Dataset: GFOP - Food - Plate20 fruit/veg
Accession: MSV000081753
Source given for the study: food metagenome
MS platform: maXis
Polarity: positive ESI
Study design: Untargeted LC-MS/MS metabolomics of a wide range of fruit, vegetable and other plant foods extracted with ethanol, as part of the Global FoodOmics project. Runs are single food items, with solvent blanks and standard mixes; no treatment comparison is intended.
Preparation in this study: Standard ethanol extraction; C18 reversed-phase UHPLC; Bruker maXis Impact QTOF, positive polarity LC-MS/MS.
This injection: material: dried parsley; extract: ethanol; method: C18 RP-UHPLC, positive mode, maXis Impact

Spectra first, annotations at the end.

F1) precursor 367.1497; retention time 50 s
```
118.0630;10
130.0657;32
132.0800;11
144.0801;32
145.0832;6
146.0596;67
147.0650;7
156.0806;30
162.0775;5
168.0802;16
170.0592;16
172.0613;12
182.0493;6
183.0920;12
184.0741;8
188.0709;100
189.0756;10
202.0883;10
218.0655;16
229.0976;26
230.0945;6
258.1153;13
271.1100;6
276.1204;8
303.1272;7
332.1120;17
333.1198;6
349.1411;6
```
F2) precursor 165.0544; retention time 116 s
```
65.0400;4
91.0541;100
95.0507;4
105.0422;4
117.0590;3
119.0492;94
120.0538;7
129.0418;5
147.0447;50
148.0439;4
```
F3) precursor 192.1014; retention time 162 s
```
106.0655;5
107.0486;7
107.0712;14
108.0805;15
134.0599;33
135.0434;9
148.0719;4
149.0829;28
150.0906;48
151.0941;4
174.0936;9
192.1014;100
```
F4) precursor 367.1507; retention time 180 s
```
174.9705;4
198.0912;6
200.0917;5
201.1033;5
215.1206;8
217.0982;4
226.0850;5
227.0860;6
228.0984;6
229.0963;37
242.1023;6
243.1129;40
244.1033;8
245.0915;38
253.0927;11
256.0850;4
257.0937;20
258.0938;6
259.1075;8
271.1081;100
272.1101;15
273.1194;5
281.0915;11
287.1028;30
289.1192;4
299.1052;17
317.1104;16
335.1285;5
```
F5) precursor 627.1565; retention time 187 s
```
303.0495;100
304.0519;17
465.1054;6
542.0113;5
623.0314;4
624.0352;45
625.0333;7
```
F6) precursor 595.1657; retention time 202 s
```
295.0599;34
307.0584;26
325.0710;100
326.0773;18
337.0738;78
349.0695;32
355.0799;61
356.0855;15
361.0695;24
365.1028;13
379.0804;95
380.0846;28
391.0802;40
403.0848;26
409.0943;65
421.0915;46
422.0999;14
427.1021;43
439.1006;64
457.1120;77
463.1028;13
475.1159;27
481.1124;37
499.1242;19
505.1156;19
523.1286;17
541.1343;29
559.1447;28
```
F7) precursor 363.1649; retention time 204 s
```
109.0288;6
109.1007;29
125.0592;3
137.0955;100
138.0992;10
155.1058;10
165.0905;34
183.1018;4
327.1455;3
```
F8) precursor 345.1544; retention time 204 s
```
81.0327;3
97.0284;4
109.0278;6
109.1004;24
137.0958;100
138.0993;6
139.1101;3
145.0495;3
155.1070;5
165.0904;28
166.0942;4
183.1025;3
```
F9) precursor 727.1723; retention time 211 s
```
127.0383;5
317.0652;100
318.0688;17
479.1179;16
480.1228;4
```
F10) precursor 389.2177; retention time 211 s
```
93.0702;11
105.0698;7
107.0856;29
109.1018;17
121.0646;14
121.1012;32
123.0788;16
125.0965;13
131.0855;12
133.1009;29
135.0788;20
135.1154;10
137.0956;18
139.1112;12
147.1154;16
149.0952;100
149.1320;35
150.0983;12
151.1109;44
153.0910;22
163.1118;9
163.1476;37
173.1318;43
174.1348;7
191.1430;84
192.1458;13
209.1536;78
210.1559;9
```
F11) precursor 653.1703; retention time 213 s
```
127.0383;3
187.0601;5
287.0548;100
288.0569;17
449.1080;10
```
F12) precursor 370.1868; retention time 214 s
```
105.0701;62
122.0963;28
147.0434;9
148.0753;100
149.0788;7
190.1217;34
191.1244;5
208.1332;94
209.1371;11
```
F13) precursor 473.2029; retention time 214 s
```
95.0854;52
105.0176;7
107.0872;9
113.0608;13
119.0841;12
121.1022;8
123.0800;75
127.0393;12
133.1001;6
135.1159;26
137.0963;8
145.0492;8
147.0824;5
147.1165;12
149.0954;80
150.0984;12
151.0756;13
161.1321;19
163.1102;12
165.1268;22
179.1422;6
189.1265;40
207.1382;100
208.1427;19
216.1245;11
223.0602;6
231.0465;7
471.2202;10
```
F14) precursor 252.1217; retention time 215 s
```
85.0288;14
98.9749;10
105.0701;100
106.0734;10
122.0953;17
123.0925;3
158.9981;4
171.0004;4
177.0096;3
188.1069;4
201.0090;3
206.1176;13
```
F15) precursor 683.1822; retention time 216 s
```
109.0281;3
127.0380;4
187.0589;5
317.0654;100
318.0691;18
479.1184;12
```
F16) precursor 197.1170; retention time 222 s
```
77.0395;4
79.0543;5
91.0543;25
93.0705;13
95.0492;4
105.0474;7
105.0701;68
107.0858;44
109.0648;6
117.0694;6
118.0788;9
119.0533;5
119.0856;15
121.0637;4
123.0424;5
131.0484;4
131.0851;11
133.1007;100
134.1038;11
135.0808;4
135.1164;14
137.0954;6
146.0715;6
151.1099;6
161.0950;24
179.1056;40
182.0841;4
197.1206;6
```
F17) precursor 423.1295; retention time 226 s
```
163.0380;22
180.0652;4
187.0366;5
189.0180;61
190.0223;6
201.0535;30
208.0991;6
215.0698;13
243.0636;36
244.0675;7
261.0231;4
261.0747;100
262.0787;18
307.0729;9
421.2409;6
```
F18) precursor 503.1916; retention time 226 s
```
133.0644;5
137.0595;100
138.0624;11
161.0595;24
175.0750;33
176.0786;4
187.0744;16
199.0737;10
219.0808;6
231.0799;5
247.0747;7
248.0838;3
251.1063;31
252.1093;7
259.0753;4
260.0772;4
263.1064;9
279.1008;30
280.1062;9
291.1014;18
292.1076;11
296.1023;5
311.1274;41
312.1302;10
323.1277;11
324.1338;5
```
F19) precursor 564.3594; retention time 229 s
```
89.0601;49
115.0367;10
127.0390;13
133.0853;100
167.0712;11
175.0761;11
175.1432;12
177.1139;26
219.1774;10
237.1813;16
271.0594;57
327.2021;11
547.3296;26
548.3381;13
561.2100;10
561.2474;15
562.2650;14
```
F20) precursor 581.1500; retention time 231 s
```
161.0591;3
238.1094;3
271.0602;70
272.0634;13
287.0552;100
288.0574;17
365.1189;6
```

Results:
F1 (367.1497): Formula C17H22N2O7, ion [M+H]+. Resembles 1-beta-D-Glucopyranosyl-L-tryptophan (NC(Cc1cn(C2OC(CO)C(O)C(O)C2O)c2ccccc12)C(=O)O) but not peak for peak; possibly an isomer.
Peak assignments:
332.1120: C17H18NO6+ (H2O + NH3 lost)
229.0976: C13H13N2O2+
218.0655: C8H12NO6+
188.0709: C11H10NO2+
183.0920: C12H11N2+
170.0592: C11H8NO+
168.0802: C12H10N+
156.0806: C11H10N+
146.0596: C9H8NO+
144.0801: C10H10N+
132.0800: C9H10N+
130.0657: C9H8N+
F2 (165.0544): Composition C9H9O3+; not identified further.
Peak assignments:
147.0447: C9H7O2+ (H2O lost)
119.0492: C8H7O+ (CH2O2 lost)
91.0541: C7H7+ (C2H2O3 lost)
F3 (192.1014): Composition C11H14NO2+; not identified further.
Peak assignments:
192.1014: C11H14NO2+ (precursor)
150.0906: C9H12NO+ (C2H2O lost)
149.0829: C9H11NO+•
135.0434: C8H7O2+ (C3H7N lost)
134.0599: C8H8NO+ (C3H6O lost)
108.0805: C7H10N+ (C4H4O2 lost)
107.0486: C7H7O+ (C4H7NO lost)
106.0655: C7H8N+ (C4H6O2 lost)
F4 (367.1507): C17H23N2O7+; most likely C17H22N2O7 as [M+H]+. No structure assigned.
Peak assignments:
289.1192: C15H17N2O4+ (C2H6O3 lost)
287.1028: C15H15N2O4+ (C2H8O3 lost)
281.0915: C16H13N2O3+ (CH10O4 lost)
271.1081: C15H15N2O3+ (C2H8O4 lost)
259.1075: C14H15N2O3+
253.0927: C12H15NO5+•
245.0915: C13H13N2O3+
243.1129: C14H15N2O2+
242.1023: C11H16NO5+
229.0963: C13H13N2O2+
227.0860: C6H15N2O7+
226.0850: C14H12NO2+
200.0917: C9H14NO4+
198.0912: C13H12NO+
F5 (627.1565): Composition C27H31O17+; not identified further.
Peak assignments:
303.0495: C15H11O7+
Ranked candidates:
Delphinidin 3,5-diglucoside, OCC1OC(Oc2cc3c(OC4OC(CO)C(O)C(O)C4O)cc(O)cc3[o+]c2-c2cc(O)c(O)c(O)c2)C(O)C(O)C1O as [M]+ 18%
q-Gal-glu, O=c1c(OC2OC(CO)C(O)C(O)C2O)c(-c2ccc(O)c(O)c2)oc2cc(OC3OC(CO)C(O)C(O)C3O)cc(O)c12 as [M+H]+ 8%
none of these 74%
F6 (595.1657): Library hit: Vicenin 2; C27H30O15; [M+H]+; O=c1cc(-c2ccc(O)cc2)oc2c(C3OC(CO)C(O)C(O)C3O)c(O)c(C3OC(CO)C(O)C(O)C3O)c(O)c12. Ambiguous: 5,7-dihydroxy-3-(4-hydroxyphenyl)-6,8-bis[3,4,5-trihydroxy-6-(hydroxymethyl)oxan-2-yl]chromen-4-one (O=c1c(-c2ccc(O)cc2)coc2c(C3OC(CO)C(O)C(O)C3O)c(O)c(C3OC(CO)C(O)C(O)C3O)c(O)c12) fits too.
Peak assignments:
559.1447: C27H27O13+ (2 H2O lost)
541.1343: C27H25O12+ (3 H2O lost)
505.1156: C20H25O15+ (C7H6 lost)
499.1242: C25H23O11+ (C2H8O4 lost)
481.1124: C25H21O10+
463.1028: C25H19O9+
457.1120: C23H21O10+
427.1021: C22H19O9+
403.0848: C16H19O12+
365.1028: C21H17O6+
355.0799: C19H15O7+
325.0710: C18H13O6+
307.0584: C18H11O5+
295.0599: C17H11O5+
F7 (363.1649): Composition C16H27O9+; not identified further.
Peak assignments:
183.1018: C10H15O3+
165.0905: C10H13O2+
155.1058: C9H15O2+
137.0955: C9H13O+
109.1007: C8H13+
109.0288: C6H5O2+
F8 (345.1544): Composition C16H25O8+; not identified further.
Peak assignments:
165.0904: C10H13O2+
155.1070: C9H15O2+
137.0958: C9H13O+
109.1004: C8H13+
109.0278: C6H5O2+
F9 (727.1723): C31H35O20+; most likely C31H34O20 as [M+H]+. No structure assigned.
Peak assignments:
479.1179: C22H23O12+
317.0652: C16H13O7+
127.0383: C6H7O3+
Ranked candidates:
COc1cc(-c2oc3cc(OC4OC(CO)C(O)C(O)C4O)cc(O)c3c(=O)c2OC2OC(COC(=O)CC(=O)O)C(O)C(O)C2O)ccc1O as [M+H]+ (in silico) 9%
COc1cc(-c2[o+]c3cc(O)cc(OC4OC(COC(=O)CC(=O)O)C(O)C(O)C4O)c3cc2OC2OC(CO)C(O)C(O)C2O)cc(O)c1O as [M]+ 4%
none of these 87%
F10 (389.2177): C19H33O8+; most likely C19H32O8 as [M+H]+. No structure assigned.
Peak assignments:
209.1536: C13H21O2+
191.1430: C13H19O+
173.1318: C13H17+
163.1476: C12H19+
163.1118: C11H15O+
153.0910: C9H13O2+
151.1109: C10H15O+
149.1320: C11H17+
149.0952: C10H13O+
139.1112: C9H15O+
137.0956: C9H13O+
133.1009: C10H13+
131.0855: C10H11+
125.0965: C8H13O+
121.1012: C9H13+
121.0646: C8H9O+
109.1018: C8H13+
107.0856: C8H11+
105.0698: C8H9+
93.0702: C7H9+
F11 (653.1703): C29H33O17+; most likely C29H32O17 as [M+H]+. No structure assigned.
Peak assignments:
449.1080: C21H21O11+
287.0548: C15H11O6+
187.0601: C8H11O5+
Ranked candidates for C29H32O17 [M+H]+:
CC(=O)OCC1OC(Oc2c(-c3ccc(O)cc3)oc3cc(OC4OC(CO)C(O)C(O)C4O)cc(O)c3c2=O)C(O)C(O)C1O 28%
Luteolin 7-(6'''-acetylallosyl-(1->2)-glucoside), CC(=O)OCC1OC(OC2C(Oc3cc(O)c4c(=O)cc(-c5ccc(O)c(O)c5)oc4c3)OC(CO)C(O)C2O)C(O)C(O)C1O 7%
none of these 65%
F12 (370.1868): C18H28NO7+; most likely C18H27NO7 as [M+H]+. No structure assigned.
Peak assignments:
208.1332: C12H18NO2+
190.1217: C12H16NO+
148.0753: C9H10NO+
147.0434: C9H7O2+
122.0963: C8H12N+
105.0701: C8H9+
Ranked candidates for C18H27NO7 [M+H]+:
CC(CC(=O)NCCc1ccccc1)OC1OC(CO)C(O)C(O)C1O (in silico) 18%
none of these 82%
F13 (473.2029): C22H33O11+; most likely C22H32O11 as [M+H]+. No structure assigned.
Peak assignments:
223.0602: C11H11O5+
207.1382: C13H19O2+
189.1265: C13H17O+
179.1422: C12H19O+
165.1268: C11H17O+
161.1321: C12H17+
151.0756: C9H11O2+
149.0954: C10H13O+
147.1165: C11H15+
145.0492: C6H9O4+
137.0963: C9H13O+
135.1159: C10H15+
133.1001: C10H13+
127.0393: C6H7O3+
123.0800: C8H11O+
105.0176: C3H5O4+
95.0854: C7H11+
F14 (252.1217): C13H18NO4+; most likely C13H17NO4 as [M+H]+. No structure assigned.
Peak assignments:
206.1176: C12H16NO2+ (CH2O2 lost)
122.0953: C8H12N+
105.0701: C8H9+
85.0288: C4H5O2+
Ranked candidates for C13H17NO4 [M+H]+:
O=C(CCC(O)C(=O)O)NCCc1ccccc1 (in silico) 15%
none of these 85%
F15 (683.1822): C30H35O18+; most likely C30H34O18 as [M+H]+. No structure assigned.
Peak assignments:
479.1184: C22H23O12+
317.0654: C16H13O7+
187.0589: C8H11O5+
F16 (197.1170): [M+H]+ of Loliolide (C11H16O3); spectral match. CC1(C)CC(O)CC2(C)OC(=O)C=C12 Stereochemistry is not determined.
Peak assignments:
179.1056: C11H15O2+ (H2O lost)
161.0950: C11H13O+ (2 H2O lost)
137.0954: C9H13O+ (C2H4O2 lost)
135.1164: C10H15+ (CH2O3 lost)
135.0808: C9H11O+ (C2H6O2 lost)
133.1007: C10H13+ (CH2O2 + H2O lost)
131.0851: C10H11+ (CH6O3 lost)
131.0484: C9H7O+ (C2H10O2 lost)
121.0637: C8H9O+ (C3H8O2 lost)
119.0856: C9H11+ (C2H6O3 lost)
117.0694: C9H9+ (C2H8O3 lost)
109.0648: C7H9O+ (C4H8O2 lost)
107.0858: C8H11+ (C3H6O3 lost)
105.0701: C8H9+ (C3H8O3 lost)
95.0492: C6H7O+
93.0705: C7H9+
91.0543: C7H7+
79.0543: C6H7+
F17 (423.1295): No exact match. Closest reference: Columbianetin glucopyranoside, CC(C)(OC1OC(CO)C(O)C(O)C1O)C1Cc2c(ccc3ccc(=O)oc23)O1 ([M+H]+ 409.1493), shifted by +13.9793 (+O -H2). So [M+H]+ of C20H22O10. The formula is firmer than the structure.
Peak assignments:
261.0747: C14H13O5+
243.0636: C14H11O4+
215.0698: C13H11O3+
201.0535: C12H9O3+
163.0380: C9H7O3+
F18 (503.1916): Level 2: Dehydrodiconiferyl alcohol 4-O-beta-D-glucopyranoside | C26H32O11 | [M+H-H2O]+ | COc1cc(C2Oc3c(OC)cc(C=CCO)cc3C2CO)ccc1OC1OC(CO)C(O)C(O)C1O Regioisomers cannot be ruled out by MS2.
Peak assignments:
323.1277: C20H19O4+
311.1274: C19H19O4+
292.1076: C19H16O3+•
291.1014: C19H15O3+
279.1008: C18H15O3+
263.1064: C18H15O2+
259.0753: C18H11O2+
251.1063: C17H15O2+
247.0747: C17H11O2+
231.0799: C17H11O+
219.0808: C16H11O+
187.0744: C12H11O2+
175.0750: C11H11O2+
161.0595: C10H9O2+
137.0595: C8H9O2+
133.0644: C9H9O+
F19 (564.3594): Composition C24H54NO13+; not identified further.
Peak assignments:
547.3296: C24H51O13+ (NH3 lost)
327.2021: C14H31O8+
177.1139: C11H15NO+•
133.0853: C6H13O3+
127.0390: C6H7O3+
89.0601: C4H9O2+
F20 (581.1500): Composition C26H29O15+; not identified further.
Peak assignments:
287.0552: C15H11O6+
271.0602: C15H11O5+
Ranked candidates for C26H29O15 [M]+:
Cyanidine-3-O-sambubioside, OCC1OC(Oc2cc3c(O)cc(O)cc3[o+]c2-c2ccc(O)c(O)c2)C(OC2OCC(O)C(O)C2O)C(O)C1O 30%
none of these 70%
